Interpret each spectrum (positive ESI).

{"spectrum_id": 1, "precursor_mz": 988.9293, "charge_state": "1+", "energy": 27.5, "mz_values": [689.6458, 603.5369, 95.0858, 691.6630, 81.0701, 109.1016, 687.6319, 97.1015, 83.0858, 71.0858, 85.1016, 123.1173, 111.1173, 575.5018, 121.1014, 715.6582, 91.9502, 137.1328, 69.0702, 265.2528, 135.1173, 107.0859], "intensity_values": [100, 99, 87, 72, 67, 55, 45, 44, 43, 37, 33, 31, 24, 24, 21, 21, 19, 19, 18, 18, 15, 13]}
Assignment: [M+NH4]+ of TG 60:2, C63H118O6 (rule-based lipid annotation). Sum composition; the individual chains are not resolved. tR 22.3 min.
Fragment ions: 715.6582 C47H87O4+; 691.6630 C45H87O4+; 689.6458 C45H85O4+; 687.6319 C45H83O4+; 603.5369 C39H71O4+; 575.5018 C37H67O4+; 265.2528 C18H33O+; 137.1328 C10H17+; 135.1173 C10H15+; 123.1173 C9H15+; 121.1014 C9H13+; 111.1173 C8H15+; 109.1016 C8H13+; 107.0859 C8H11+; 97.1015 C7H13+; 95.0858 C7H11+; 85.1016 C6H13+; 83.0858 C6H11+; 81.0701 C6H9+; 71.0858 C5H11+; 69.0702 C5H9+

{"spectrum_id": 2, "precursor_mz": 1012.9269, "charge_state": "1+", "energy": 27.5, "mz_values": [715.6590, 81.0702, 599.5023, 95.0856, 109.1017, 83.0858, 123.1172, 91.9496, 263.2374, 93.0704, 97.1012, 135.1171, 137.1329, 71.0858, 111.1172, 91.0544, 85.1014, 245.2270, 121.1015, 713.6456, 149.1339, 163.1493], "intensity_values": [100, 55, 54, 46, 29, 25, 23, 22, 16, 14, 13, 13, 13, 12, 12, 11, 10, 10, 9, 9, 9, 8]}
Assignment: Level 3: TG 62:4 | C65H118O6 | [M+NH4]+. tR 22.1 min.
Fragment ions: 715.6590 C47H87O4+; 713.6456 C47H85O4+; 599.5023 C39H67O4+; 263.2374 C18H31O+; 245.2270 C18H29+; 163.1493 C12H19+; 149.1339 C11H17+; 137.1329 C10H17+; 135.1171 C10H15+; 123.1172 C9H15+; 121.1015 C9H13+; 111.1172 C8H15+; 109.1017 C8H13+; 97.1012 C7H13+; 95.0856 C7H11+; 93.0704 C7H9+; 91.0544 C7H7+; 85.1014 C6H13+; 83.0858 C6H11+; 81.0702 C6H9+; 71.0858 C5H11+

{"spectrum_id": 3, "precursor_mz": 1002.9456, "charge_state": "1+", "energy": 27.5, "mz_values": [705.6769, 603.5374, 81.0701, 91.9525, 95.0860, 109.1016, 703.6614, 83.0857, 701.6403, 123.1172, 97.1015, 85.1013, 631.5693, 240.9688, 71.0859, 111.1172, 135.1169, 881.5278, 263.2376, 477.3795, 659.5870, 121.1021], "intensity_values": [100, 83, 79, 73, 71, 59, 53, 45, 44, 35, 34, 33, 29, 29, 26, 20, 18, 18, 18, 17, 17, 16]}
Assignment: triacylglycerol; TG 61:2; C64H120O6; [M+NH4]+. Sum composition; the individual chains are not resolved. tR 22.4 min.
Fragment ions: 705.6769 C46H89O4+; 703.6614 C46H87O4+; 631.5693 C41H75O4+; 603.5374 C39H71O4+; 263.2376 C18H31O+; 135.1169 C10H15+; 123.1172 C9H15+; 121.1021 C9H13+; 111.1172 C8H15+; 109.1016 C8H13+; 97.1015 C7H13+; 95.0860 C7H11+; 85.1013 C6H13+; 83.0857 C6H11+; 81.0701 C6H9+; 71.0859 C5H11+

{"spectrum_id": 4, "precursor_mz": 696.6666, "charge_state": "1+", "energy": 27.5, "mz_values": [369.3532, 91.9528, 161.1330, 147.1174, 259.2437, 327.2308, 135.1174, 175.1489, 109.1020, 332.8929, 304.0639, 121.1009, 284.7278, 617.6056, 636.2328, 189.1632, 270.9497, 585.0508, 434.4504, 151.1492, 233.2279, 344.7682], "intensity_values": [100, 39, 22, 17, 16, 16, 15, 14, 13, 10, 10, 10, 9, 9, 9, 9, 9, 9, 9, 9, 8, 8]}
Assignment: Lipid: CE 20:1 (C47H82O2, [M+NH4]+). tR 22.3 min.
Fragment ions: 617.6056 C45H77+ (loss of C2H9NO2); 369.3532 C27H45+; 327.2308 C22H31O2+; 259.2437 C19H31+; 233.2279 C17H29+; 189.1632 C14H21+; 175.1489 C13H19+; 161.1330 C12H17+; 151.1492 C11H19+; 147.1174 C11H15+; 135.1174 C10H15+; 121.1009 C9H13+; 109.1020 C8H13+

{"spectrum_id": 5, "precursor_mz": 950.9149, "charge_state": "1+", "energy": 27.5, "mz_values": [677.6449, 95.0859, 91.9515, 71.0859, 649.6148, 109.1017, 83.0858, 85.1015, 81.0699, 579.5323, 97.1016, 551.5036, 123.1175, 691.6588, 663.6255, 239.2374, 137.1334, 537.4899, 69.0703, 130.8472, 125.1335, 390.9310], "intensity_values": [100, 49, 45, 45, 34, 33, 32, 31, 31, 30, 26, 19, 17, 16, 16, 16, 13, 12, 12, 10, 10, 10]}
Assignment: [M+NH4]+ of TG 57:0, C60H116O6 (rule-based lipid annotation). tR 22.4 min.
Fragment ions: 691.6588 C45H87O4+; 677.6449 C44H85O4+; 663.6255 C43H83O4+; 649.6148 C42H81O4+; 579.5323 C37H71O4+; 551.5036 C35H67O4+; 537.4899 C34H65O4+; 239.2374 C16H31O+; 137.1334 C10H17+; 125.1335 C9H17+; 123.1175 C9H15+; 109.1017 C8H13+; 97.1016 C7H13+; 95.0859 C7H11+; 85.1015 C6H13+; 83.0858 C6H11+; 81.0699 C6H9+; 71.0859 C5H11+; 69.0703 C5H9+

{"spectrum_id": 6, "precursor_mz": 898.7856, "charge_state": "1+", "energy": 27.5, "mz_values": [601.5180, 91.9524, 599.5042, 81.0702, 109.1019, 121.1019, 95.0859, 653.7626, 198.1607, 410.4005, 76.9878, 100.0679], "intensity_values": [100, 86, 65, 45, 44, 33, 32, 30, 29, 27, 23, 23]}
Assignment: Ion formula C57H104NO6+; adduct and structure open. (p = 0.99). tR 22.3 min.
Fragment ions: 601.5180 C39H69O4+; 599.5042 C39H67O4+; 410.4005 C26H52NO2+; 121.1019 C9H13+; 109.1019 C8H13+; 95.0859 C7H11+; 81.0702 C6H9+; 76.9878 CHO4+

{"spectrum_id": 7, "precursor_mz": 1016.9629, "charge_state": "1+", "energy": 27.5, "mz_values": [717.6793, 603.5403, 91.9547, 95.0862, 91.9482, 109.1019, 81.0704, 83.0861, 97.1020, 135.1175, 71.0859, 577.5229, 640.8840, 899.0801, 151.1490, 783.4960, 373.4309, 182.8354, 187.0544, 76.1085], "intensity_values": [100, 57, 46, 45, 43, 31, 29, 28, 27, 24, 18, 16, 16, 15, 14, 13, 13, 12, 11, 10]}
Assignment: triacylglycerol; TG 62:2; C65H122O6; [M+NH4]+. tR 22.5 min.
Fragment ions: 717.6793 C47H89O4+; 603.5403 C39H71O4+; 577.5229 C37H69O4+; 151.1490 C11H19+; 135.1175 C10H15+; 109.1019 C8H13+; 97.1020 C7H13+; 95.0862 C7H11+; 83.0861 C6H11+; 81.0704 C6H9+; 71.0859 C5H11+

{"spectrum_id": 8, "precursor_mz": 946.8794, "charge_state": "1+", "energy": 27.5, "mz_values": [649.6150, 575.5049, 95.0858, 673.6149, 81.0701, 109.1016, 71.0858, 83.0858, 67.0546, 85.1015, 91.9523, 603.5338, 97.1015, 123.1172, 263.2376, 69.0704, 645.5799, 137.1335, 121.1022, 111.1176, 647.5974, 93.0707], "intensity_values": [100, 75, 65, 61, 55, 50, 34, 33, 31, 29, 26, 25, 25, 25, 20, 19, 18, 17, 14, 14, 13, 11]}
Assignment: Level 3: TG 57:2 | C60H112O6 | [M+NH4]+. tR 21.9 min.
Fragment ions: 673.6149 C44H81O4+; 649.6150 C42H81O4+; 647.5974 C42H79O4+; 645.5799 C42H77O4+; 603.5338 C39H71O4+; 575.5049 C37H67O4+; 263.2376 C18H31O+; 137.1335 C10H17+; 123.1172 C9H15+; 121.1022 C9H13+; 111.1176 C8H15+; 109.1016 C8H13+; 97.1015 C7H13+; 95.0858 C7H11+; 93.0707 C7H9+; 85.1015 C6H13+; 83.0858 C6H11+; 81.0701 C6H9+; 71.0858 C5H11+; 69.0704 C5H9+; 67.0546 C5H7+

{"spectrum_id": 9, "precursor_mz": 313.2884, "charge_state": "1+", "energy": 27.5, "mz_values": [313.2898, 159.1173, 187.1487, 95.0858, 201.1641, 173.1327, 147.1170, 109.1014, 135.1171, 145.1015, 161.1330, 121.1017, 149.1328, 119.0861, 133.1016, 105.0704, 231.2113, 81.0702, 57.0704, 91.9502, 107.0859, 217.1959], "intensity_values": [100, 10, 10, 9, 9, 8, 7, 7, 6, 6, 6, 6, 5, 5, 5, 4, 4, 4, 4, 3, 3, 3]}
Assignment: Ion formula C23H37+; adduct and structure open. (p = 0.90). tR 21.9 min.
Fragment ions: 313.2898 C23H37+ (precursor); 231.2113 C17H27+ (loss of C6H10); 217.1959 C16H25+ (loss of C7H12); 201.1641 C15H21+ (loss of C8H16); 187.1487 C14H19+ (loss of C9H18); 173.1327 C13H17+ (loss of C10H20); 161.1330 C12H17+ (loss of C11H20); 159.1173 C12H15+ (loss of C11H22); 149.1328 C11H17+ (loss of C12H20); 147.1170 C11H15+ (loss of C12H22); 145.1015 C11H13+ (loss of C12H24); 135.1171 C10H15+ (loss of C13H22); 133.1016 C10H13+ (loss of C13H24); 121.1017 C9H13+ (loss of C14H24); 119.0861 C9H11+ (loss of C14H26); 109.1014 C8H13+; 107.0859 C8H11+; 105.0704 C8H9+; 95.0858 C7H11+; 81.0702 C6H9+; 57.0704 C4H9+

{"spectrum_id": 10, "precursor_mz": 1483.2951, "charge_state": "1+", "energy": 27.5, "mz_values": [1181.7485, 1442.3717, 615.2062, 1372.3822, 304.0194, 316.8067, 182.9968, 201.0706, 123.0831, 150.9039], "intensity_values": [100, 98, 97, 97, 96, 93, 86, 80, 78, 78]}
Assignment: No confident match or formula. tR 22.5 min.

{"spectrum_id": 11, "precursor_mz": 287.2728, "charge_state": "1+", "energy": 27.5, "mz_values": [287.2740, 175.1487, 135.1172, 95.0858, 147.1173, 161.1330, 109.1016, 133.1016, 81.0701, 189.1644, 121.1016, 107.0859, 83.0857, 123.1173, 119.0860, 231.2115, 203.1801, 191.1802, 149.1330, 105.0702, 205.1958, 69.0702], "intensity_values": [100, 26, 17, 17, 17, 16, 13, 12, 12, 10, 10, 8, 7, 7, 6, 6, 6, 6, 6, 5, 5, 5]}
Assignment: Ion formula C21H35+; adduct and structure open. (p = 0.99). tR 21.9 min.
Fragment ions: 287.2740 C21H35+ (precursor); 231.2115 C17H27+ (loss of C4H8); 205.1958 C15H25+ (loss of C6H10); 203.1801 C15H23+ (loss of C6H12); 191.1802 C14H23+ (loss of C7H12); 189.1644 C14H21+ (loss of C7H14); 175.1487 C13H19+ (loss of C8H16); 161.1330 C12H17+ (loss of C9H18); 149.1330 C11H17+ (loss of C10H18); 147.1173 C11H15+ (loss of C10H20); 135.1172 C10H15+ (loss of C11H20); 133.1016 C10H13+ (loss of C11H22); 123.1173 C9H15+ (loss of C12H20); 121.1016 C9H13+ (loss of C12H22); 119.0860 C9H11+ (loss of C12H24); 109.1016 C8H13+ (loss of C13H22); 107.0859 C8H11+ (loss of C13H24); 105.0702 C8H9+ (loss of C13H26); 95.0858 C7H11+ (loss of C14H24); 83.0857 C6H11+; 81.0701 C6H9+; 69.0702 C5H9+

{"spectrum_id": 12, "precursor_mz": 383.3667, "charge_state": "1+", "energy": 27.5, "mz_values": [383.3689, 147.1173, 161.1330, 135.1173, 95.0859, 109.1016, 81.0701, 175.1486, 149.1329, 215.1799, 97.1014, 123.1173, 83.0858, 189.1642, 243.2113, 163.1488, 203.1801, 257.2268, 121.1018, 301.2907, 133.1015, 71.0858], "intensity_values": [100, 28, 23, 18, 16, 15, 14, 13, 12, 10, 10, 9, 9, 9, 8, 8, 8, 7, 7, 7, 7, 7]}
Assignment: Ion formula C28H47+; adduct and structure open. (p = 1.00). tR 22.0 min.
Possible structures (probability): Campesterol, CC(C)C(C)CCC(C)C1CCC2C3CC=C4CC(O)CCC4(C)C3CCC12C as [M+H-H2O]+ (0.26); 6alpha-hydroxycampestanol, CC(C)C(C)CCC(C)C1CCC2C3CC(O)C4CC(O)CCC4(C)C3CCC12C as [M+H-2H2O]+ (0.04); not listed (0.70)
Fragment ions: 383.3689 C28H47+ (precursor); 301.2907 C22H37+ (loss of C6H10); 257.2268 C19H29+ (loss of C9H18); 243.2113 C18H27+ (loss of C10H20); 215.1799 C16H23+ (loss of C12H24); 203.1801 C15H23+ (loss of C13H24); 189.1642 C14H21+ (loss of C14H26); 175.1486 C13H19+; 163.1488 C12H19+; 161.1330 C12H17+; 149.1329 C11H17+; 147.1173 C11H15+; 135.1173 C10H15+; 133.1015 C10H13+; 123.1173 C9H15+; 121.1018 C9H13+; 109.1016 C8H13+; 97.1014 C7H13+; 95.0859 C7H11+; 83.0858 C6H11+; 81.0701 C6H9+; 71.0858 C5H11+

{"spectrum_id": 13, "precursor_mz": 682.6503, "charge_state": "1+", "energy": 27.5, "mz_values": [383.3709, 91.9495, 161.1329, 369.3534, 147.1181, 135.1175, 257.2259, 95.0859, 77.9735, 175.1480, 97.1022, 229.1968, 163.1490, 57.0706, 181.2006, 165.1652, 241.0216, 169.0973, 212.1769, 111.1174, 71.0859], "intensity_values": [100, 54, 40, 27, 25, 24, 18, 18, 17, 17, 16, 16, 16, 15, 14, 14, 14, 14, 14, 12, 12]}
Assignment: SE 28:1/18:1, CCCCCCCCC=CCCCCCCCC(=O)OC1CCC2(C)C(=CCC3C2CCC2(C)C(C(C)CCC(C)C(C)C)CCC32)C1 or a close isomer (C46H80O2, [M+NH4]+). Likely class: Steroids and steroid derivatives. (p = 0.97). tR 22.1 min.
Fragment ions: 383.3709 C28H47+; 369.3534 C27H45+; 257.2259 C19H29+; 229.1968 C17H25+; 175.1480 C13H19+; 165.1652 C12H21+; 163.1490 C12H19+; 161.1329 C12H17+; 147.1181 C11H15+; 135.1175 C10H15+; 111.1174 C8H15+; 97.1022 C7H13+; 95.0859 C7H11+; 71.0859 C5H11+; 57.0706 C4H9+

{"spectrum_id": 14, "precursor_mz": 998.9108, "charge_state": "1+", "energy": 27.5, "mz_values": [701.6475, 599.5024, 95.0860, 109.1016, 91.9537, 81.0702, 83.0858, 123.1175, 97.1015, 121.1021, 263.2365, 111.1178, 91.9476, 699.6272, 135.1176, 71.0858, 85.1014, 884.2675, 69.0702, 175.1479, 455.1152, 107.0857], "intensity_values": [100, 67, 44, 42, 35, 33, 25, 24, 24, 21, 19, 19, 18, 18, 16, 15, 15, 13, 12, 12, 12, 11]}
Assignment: triacylglycerol; TG 61:4; C64H116O6; [M+NH4]+. tR 21.9 min.
Fragment ions: 701.6475 C46H85O4+; 699.6272 C46H83O4+; 599.5024 C39H67O4+; 263.2365 C18H31O+; 175.1479 C13H19+; 135.1176 C10H15+; 123.1175 C9H15+; 121.1021 C9H13+; 111.1178 C8H15+; 109.1016 C8H13+; 107.0857 C8H11+; 97.1015 C7H13+; 95.0860 C7H11+; 85.1014 C6H13+; 83.0858 C6H11+; 81.0702 C6H9+; 71.0858 C5H11+; 69.0702 C5H9+

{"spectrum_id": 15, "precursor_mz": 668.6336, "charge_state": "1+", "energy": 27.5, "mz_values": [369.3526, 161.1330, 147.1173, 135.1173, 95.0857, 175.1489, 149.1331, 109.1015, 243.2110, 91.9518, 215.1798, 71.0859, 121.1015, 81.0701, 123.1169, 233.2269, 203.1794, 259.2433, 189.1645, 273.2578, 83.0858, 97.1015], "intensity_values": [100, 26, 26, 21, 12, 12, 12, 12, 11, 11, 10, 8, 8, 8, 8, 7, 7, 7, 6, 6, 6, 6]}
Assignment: Level 3: CE 18:1 | C45H78O2 | [M+NH4]+. Double-bond position and branching are not determined. tR 22.0 min.
Fragment ions: 369.3526 C27H45+; 273.2578 C20H33+; 259.2433 C19H31+; 243.2110 C18H27+; 233.2269 C17H29+; 215.1798 C16H23+; 203.1794 C15H23+; 189.1645 C14H21+; 175.1489 C13H19+; 161.1330 C12H17+; 149.1331 C11H17+; 147.1173 C11H15+; 135.1173 C10H15+; 123.1169 C9H15+; 121.1015 C9H13+; 109.1015 C8H13+; 97.1015 C7H13+; 95.0857 C7H11+; 83.0858 C6H11+; 81.0701 C6H9+; 71.0859 C5H11+

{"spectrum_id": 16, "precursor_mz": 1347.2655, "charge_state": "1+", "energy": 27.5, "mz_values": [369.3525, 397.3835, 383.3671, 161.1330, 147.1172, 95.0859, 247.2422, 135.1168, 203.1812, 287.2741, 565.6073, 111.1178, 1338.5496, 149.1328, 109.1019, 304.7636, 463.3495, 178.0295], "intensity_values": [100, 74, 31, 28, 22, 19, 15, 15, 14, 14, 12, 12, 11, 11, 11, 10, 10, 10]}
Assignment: SE 28:1/18:1, CCCCCCCCC=CCCCCCCCC(=O)OC1CCC2(C)C(=CCC3C2CCC2(C)C(C(C)CCC(C)C(C)C)CCC32)C1 or a close isomer (C46H80O2, [2M+NH4]+). This ion alone may not settle the call. (p = 0.91). tR 22.1 min.
Fragment ions: 397.3835 C29H49+; 383.3671 C28H47+; 369.3525 C27H45+; 287.2741 C21H35+; 247.2422 C18H31+; 203.1812 C15H23+; 161.1330 C12H17+; 149.1328 C11H17+; 147.1172 C11H15+; 135.1168 C10H15+; 111.1178 C8H15+; 109.1019 C8H13+; 95.0859 C7H11+

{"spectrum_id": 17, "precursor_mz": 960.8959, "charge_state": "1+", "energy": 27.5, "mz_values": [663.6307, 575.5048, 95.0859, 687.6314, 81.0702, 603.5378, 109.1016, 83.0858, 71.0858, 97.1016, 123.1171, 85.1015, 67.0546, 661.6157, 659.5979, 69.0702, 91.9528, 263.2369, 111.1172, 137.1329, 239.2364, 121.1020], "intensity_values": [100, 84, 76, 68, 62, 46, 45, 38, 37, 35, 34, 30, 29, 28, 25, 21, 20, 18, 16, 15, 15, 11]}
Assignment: [M+NH4]+ of TG 58:2, C61H114O6 (rule-based lipid annotation). tR 22.1 min.
Fragment ions: 687.6314 C45H83O4+; 663.6307 C43H83O4+; 661.6157 C43H81O4+; 659.5979 C43H79O4+; 603.5378 C39H71O4+; 575.5048 C37H67O4+; 263.2369 C18H31O+; 239.2364 C16H31O+; 137.1329 C10H17+; 123.1171 C9H15+; 121.1020 C9H13+; 111.1172 C8H15+; 109.1016 C8H13+; 97.1016 C7H13+; 95.0859 C7H11+; 85.1015 C6H13+; 83.0858 C6H11+; 81.0702 C6H9+; 71.0858 C5H11+; 69.0702 C5H9+; 67.0546 C5H7+

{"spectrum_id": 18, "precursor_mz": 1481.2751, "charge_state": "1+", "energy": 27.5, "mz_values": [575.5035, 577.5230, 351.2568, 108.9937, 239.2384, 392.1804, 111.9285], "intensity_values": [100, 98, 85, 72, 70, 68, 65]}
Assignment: No annotation. tR 22.3 min.

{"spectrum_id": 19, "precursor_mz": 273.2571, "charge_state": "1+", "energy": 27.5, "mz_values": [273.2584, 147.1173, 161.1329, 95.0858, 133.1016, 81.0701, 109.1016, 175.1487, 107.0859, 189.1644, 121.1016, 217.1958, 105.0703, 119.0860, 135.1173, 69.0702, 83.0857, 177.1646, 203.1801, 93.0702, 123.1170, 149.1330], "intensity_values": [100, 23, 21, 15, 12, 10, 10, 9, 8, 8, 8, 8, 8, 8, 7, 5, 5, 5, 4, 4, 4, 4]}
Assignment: Ion formula C20H33+; adduct and structure open. (p = 1.00). tR 21.9 min.
Fragment ions: 273.2584 C20H33+ (precursor); 217.1958 C16H25+ (loss of C4H8); 203.1801 C15H23+ (loss of C5H10); 189.1644 C14H21+ (loss of C6H12); 177.1646 C13H21+ (loss of C7H12); 175.1487 C13H19+ (loss of C7H14); 161.1329 C12H17+ (loss of C8H16); 149.1330 C11H17+ (loss of C9H16); 147.1173 C11H15+ (loss of C9H18); 135.1173 C10H15+ (loss of C10H18); 133.1016 C10H13+ (loss of C10H20); 123.1170 C9H15+ (loss of C11H18); 121.1016 C9H13+ (loss of C11H20); 119.0860 C9H11+ (loss of C11H22); 109.1016 C8H13+ (loss of C12H20); 107.0859 C8H11+ (loss of C12H22); 105.0703 C8H9+ (loss of C12H24); 95.0858 C7H11+ (loss of C13H22); 93.0702 C7H9+ (loss of C13H24); 83.0857 C6H11+ (loss of C14H22); 81.0701 C6H9+ (loss of C14H24); 69.0702 C5H9+

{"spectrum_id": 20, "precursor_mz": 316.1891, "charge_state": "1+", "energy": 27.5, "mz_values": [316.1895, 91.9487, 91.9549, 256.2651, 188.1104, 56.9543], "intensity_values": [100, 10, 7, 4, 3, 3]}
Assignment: Unassigned. tR 22.5 min.

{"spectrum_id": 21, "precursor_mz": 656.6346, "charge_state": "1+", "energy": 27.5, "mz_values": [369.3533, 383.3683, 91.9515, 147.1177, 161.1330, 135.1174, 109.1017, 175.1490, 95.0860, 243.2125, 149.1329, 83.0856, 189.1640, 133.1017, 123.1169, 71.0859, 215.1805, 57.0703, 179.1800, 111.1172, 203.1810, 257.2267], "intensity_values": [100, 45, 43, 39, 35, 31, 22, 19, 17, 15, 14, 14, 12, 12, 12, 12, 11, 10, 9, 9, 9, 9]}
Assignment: Level 3: CE 17:0 | C44H78O2 | [M+NH4]+. tR 22.1 min.
Fragment ions: 383.3683 C28H47+; 369.3533 C27H45+; 257.2267 C19H29+; 243.2125 C18H27+; 215.1805 C16H23+; 203.1810 C15H23+; 189.1640 C14H21+; 179.1800 C13H23+; 175.1490 C13H19+; 161.1330 C12H17+; 149.1329 C11H17+; 147.1177 C11H15+; 135.1174 C10H15+; 133.1017 C10H13+; 123.1169 C9H15+; 111.1172 C8H15+; 109.1017 C8H13+; 95.0860 C7H11+; 83.0856 C6H11+; 71.0859 C5H11+; 57.0703 C4H9+

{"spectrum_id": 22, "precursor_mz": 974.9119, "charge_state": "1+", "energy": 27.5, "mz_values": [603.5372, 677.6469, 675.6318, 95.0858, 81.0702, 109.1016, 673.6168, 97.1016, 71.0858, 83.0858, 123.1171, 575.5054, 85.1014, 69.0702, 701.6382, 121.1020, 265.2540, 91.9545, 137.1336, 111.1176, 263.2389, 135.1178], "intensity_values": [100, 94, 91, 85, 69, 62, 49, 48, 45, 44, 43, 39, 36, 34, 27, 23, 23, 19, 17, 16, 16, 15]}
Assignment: Ion formula C62H120NO6+; adduct and structure open. (p = 0.99). tR 22.1 min.
Fragment ions: 677.6469 C44H85O4+; 675.6318 C44H83O4+; 673.6168 C44H81O4+; 603.5372 C39H71O4+; 575.5054 C37H67O4+; 265.2540 C18H33O+; 263.2389 C18H31O+; 137.1336 C10H17+; 135.1178 C10H15+; 123.1171 C9H15+; 121.1020 C9H13+; 111.1176 C8H15+; 109.1016 C8H13+; 97.1016 C7H13+; 95.0858 C7H11+; 85.1014 C6H13+; 83.0858 C6H11+; 81.0702 C6H9+; 71.0858 C5H11+; 69.0702 C5H9+

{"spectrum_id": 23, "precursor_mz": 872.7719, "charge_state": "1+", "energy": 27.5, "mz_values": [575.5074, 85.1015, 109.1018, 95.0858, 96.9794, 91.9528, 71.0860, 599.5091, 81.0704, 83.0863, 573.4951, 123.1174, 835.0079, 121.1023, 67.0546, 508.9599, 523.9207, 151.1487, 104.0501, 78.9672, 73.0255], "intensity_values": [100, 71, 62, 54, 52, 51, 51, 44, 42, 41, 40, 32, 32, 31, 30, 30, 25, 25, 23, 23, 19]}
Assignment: Ion formula C55H102NO6+; adduct and structure open. (p = 1.00). tR 22.2 min.
Fragment ions: 599.5091 C39H67O4+; 575.5074 C37H67O4+; 151.1487 C11H19+; 123.1174 C9H15+; 121.1023 C9H13+; 109.1018 C8H13+; 95.0858 C7H11+; 85.1015 C6H13+; 83.0863 C6H11+; 81.0704 C6H9+; 71.0860 C5H11+; 67.0546 C5H7+

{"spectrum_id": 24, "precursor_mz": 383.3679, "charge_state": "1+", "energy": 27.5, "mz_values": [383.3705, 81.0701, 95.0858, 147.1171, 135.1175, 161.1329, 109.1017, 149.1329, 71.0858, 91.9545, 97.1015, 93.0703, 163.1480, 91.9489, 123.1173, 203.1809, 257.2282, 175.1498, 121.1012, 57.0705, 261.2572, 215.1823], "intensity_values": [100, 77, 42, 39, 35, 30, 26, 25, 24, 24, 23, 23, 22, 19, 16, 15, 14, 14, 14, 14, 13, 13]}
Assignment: Ion formula C28H47+; adduct and structure open. Likely class: Steroids and steroid derivatives. (p = 1.00). tR 22.4 min.
Possible structures (probability): Campesterol, CC(C)C(C)CCC(C)C1CCC2C3CC=C4CC(O)CCC4(C)C3CCC12C as [M+H-H2O]+ (0.10); 6alpha-hydroxycampestanol, CC(C)C(C)CCC(C)C1CCC2C3CC(O)C4CC(O)CCC4(C)C3CCC12C as [M+H-2H2O]+ (0.06); not listed (0.84)
Fragment ions: 383.3705 C28H47+ (precursor); 261.2572 C19H33+ (loss of C9H14); 257.2282 C19H29+ (loss of C9H18); 203.1809 C15H23+ (loss of C13H24); 175.1498 C13H19+; 163.1480 C12H19+; 161.1329 C12H17+; 149.1329 C11H17+; 147.1171 C11H15+; 135.1175 C10H15+; 123.1173 C9H15+; 121.1012 C9H13+; 109.1017 C8H13+; 97.1015 C7H13+; 95.0858 C7H11+; 93.0703 C7H9+; 81.0701 C6H9+; 71.0858 C5H11+; 57.0705 C4H9+

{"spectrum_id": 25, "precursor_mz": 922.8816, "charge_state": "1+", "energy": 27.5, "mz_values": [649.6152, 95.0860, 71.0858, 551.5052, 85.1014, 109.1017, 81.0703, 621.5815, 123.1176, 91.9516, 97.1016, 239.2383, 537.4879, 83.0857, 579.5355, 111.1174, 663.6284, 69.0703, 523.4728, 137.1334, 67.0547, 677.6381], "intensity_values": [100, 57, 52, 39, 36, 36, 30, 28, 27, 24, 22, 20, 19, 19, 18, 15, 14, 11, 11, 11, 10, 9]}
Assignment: Level 3: TG 55:0 | C58H112O6 | [M+NH4]+. tR 22.2 min.
Fragment ions: 663.6284 C43H83O4+; 649.6152 C42H81O4+; 621.5815 C40H77O4+; 579.5355 C37H71O4+; 551.5052 C35H67O4+; 537.4879 C34H65O4+; 523.4728 C33H63O4+; 239.2383 C16H31O+; 137.1334 C10H17+; 123.1176 C9H15+; 111.1174 C8H15+; 109.1017 C8H13+; 97.1016 C7H13+; 95.0860 C7H11+; 85.1014 C6H13+; 83.0857 C6H11+; 81.0703 C6H9+; 71.0858 C5H11+; 69.0703 C5H9+; 67.0547 C5H7+

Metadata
Source: Mus musculus
Instrument: Thermo Q Exactive Orbitrap
Material: blood plasma
Medium: control diet
Treatment: vehicle
Sample metadata: diet: ctrl; chromatography: Reversed phase; Thermo Acclaim C30 (150 x 2.1mm,3um); sample source: Plasma
Data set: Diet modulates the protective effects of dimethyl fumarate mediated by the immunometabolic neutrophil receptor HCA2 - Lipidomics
